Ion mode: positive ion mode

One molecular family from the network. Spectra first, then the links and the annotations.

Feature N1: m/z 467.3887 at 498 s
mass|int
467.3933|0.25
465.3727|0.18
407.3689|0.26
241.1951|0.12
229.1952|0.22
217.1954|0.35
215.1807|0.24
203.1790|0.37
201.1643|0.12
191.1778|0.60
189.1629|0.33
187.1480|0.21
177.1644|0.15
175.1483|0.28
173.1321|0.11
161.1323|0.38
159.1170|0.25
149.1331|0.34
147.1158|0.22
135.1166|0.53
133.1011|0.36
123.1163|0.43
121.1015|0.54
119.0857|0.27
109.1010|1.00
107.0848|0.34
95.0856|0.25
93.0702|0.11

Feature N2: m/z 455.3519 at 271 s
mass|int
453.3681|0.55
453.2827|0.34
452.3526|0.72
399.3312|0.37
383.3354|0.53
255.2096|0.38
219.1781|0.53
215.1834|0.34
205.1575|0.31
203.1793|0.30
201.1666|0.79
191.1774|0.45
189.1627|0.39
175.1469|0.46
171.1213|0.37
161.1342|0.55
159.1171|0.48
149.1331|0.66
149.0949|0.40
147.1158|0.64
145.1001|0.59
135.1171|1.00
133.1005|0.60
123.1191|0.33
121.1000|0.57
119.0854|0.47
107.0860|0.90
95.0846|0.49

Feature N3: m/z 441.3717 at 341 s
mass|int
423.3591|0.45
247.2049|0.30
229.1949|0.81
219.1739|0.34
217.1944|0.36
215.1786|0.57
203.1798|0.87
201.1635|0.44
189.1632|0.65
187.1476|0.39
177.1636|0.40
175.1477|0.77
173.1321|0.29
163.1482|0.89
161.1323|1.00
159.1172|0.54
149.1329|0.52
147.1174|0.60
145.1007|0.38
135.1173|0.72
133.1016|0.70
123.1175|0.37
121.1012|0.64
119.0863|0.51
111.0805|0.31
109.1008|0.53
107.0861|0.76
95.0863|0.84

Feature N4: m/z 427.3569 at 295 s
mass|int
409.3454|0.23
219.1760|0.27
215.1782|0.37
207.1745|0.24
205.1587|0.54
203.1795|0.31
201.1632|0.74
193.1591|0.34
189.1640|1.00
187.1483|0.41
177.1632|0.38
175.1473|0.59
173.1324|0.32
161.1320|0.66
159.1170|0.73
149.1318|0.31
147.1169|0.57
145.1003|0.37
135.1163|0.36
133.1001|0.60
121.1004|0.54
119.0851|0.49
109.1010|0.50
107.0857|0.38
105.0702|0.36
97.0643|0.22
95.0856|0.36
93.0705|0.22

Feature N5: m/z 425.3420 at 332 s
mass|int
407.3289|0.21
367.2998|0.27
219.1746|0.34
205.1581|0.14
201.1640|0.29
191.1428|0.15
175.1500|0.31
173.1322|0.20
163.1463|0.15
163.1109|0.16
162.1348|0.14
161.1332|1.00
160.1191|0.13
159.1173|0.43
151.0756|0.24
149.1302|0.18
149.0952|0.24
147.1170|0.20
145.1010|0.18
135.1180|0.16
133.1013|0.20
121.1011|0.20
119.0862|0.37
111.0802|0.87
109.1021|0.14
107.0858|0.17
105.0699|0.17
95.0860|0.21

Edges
N3 - N4: 14.0148 (+CH2)
N1 - N3: 26.0170 (+C2H2)
N2 - N3: 13.9802 (+O -H2)
N4 - N5: 2.0150 (+H2)

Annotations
N3: Putatively Soyaspongenol C (C30H48O2, [M+H]+): CC1(C)C=CC2(C)CCC3(C)C(=CCC4C5(C)CCC(O)C(C)(CO)C5CCC43C)C2C1
N4: Ion formula C29H47O2+; adduct and structure open.
N1: Peaks explained: 203.1790 C15H23+, 161.1323 C12H17+, 135.1166 C10H15+, 123.1163 C9H15+, 121.1015 C9H13+, 109.1010 C8H13+. Ion formula C32H51O2+; adduct and structure open.
N2: Fragment formulas: 149.1331 C11H17+, 147.1158 C11H15+, 145.1001 C11H13+, 135.1171 C10H15+, 133.1005 C10H13+, 107.0860 C8H11+. Ion formula C30H47O3+; adduct and structure open. Class: Prenol lipids.
N5: Ion formula C29H45O2+; adduct and structure open.
